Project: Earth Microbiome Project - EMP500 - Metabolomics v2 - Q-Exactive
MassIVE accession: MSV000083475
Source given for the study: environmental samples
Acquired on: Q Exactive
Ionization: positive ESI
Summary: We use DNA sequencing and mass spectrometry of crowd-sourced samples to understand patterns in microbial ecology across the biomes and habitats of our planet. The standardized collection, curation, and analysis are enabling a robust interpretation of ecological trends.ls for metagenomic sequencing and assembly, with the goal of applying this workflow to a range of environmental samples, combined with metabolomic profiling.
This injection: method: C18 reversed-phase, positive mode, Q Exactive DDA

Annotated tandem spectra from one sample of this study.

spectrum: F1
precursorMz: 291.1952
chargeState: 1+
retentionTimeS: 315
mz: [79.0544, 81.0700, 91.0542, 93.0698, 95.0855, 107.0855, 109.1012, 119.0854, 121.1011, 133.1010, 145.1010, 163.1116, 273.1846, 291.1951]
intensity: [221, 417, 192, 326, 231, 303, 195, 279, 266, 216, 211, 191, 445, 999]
ion: ["C6H7+", "C6H9+", "C7H7+", "C7H9+", "C7H11+", "C8H11+", "C8H13+", "C9H11+", "C9H13+", "C10H13+", "C11H13+", "C11H15O+", "C18H25O2+ (H2O lost)", "precursor"]
ID: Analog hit: FA 18:4;O | [M+H-H2O]+ | delta +15.9949 | +O. That gives C18H27O3+. Likely change: an extra oxygen (hydroxylated or oxidized form). The formula is firmer than the structure.

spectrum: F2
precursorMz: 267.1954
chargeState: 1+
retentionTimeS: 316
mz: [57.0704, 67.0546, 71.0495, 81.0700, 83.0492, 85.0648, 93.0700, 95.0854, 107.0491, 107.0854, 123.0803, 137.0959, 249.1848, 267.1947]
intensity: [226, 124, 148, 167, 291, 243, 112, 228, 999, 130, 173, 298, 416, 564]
ion: ["C4H9+", "C5H7+", "C4H7O+", "C6H9+", "C5H7O+", "C5H9O+", "C7H9+", "C7H11+", "C7H7O+", "C8H11+", "C8H11O+", "C9H13O+", "C16H25O2+ (H2O lost)", "precursor"]
ID: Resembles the [M+H]+ spectrum of FA 18:3;O (m/z 295.2268); the precursor differs by -C2H4. So [M+H]+ of C16H26O3. Treat the relationship as a lead only.

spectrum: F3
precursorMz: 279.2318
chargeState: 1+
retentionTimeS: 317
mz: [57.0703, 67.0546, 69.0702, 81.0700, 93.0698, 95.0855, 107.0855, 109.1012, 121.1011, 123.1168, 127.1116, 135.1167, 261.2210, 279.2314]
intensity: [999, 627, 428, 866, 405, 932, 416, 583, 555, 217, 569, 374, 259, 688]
ion: ["C4H9+", "C5H7+", "C5H9+", "C6H9+", "C7H9+", "C7H11+", "C8H11+", "C8H13+", "C9H13+", "C9H15+", "C8H15O+", "C10H15+", "C18H29O+ (H2O lost)", "precursor"]
ID: The ion is C18H31O2+. Likely class: Fatty Acyls.

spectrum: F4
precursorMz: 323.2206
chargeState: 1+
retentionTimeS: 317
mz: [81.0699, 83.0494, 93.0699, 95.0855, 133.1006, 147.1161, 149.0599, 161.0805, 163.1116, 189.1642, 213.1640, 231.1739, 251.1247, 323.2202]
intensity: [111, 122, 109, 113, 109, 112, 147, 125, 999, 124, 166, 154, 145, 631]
ion: ["C6H9+", "C5H7O+", "C7H9+", "C7H11+", "C10H13+", "C11H15+", "C9H9O2+", "C7H13O4+", "C11H15O+", "C14H21+", "C16H21+", "C16H23O+ (C3H8O3 lost)", null, "precursor"]
ID: The ion is C19H31O4+.

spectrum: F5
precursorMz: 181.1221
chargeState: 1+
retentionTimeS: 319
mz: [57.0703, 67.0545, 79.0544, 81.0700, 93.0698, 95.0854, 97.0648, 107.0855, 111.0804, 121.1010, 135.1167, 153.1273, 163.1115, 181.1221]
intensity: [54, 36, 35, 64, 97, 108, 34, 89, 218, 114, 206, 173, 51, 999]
ion: ["C4H9+", "C5H7+", "C6H7+", "C6H9+", "C7H9+ (C4H8O2 lost)", "C7H11+ (C4H6O2 lost)", "C6H9O+ (C5H8O lost)", "C8H11+ (C3H6O2 lost)", "C7H11O+ (C4H6O lost)", "C9H13+ (C2H4O2 lost)", "C10H15+ (CH2O2 lost)", "C10H17O+ (CO lost)", "C11H15O+ (H2O lost)", "precursor"]
ID: Ion C11H17O2+, likely [M+H]+ of C11H16O2; structure open.
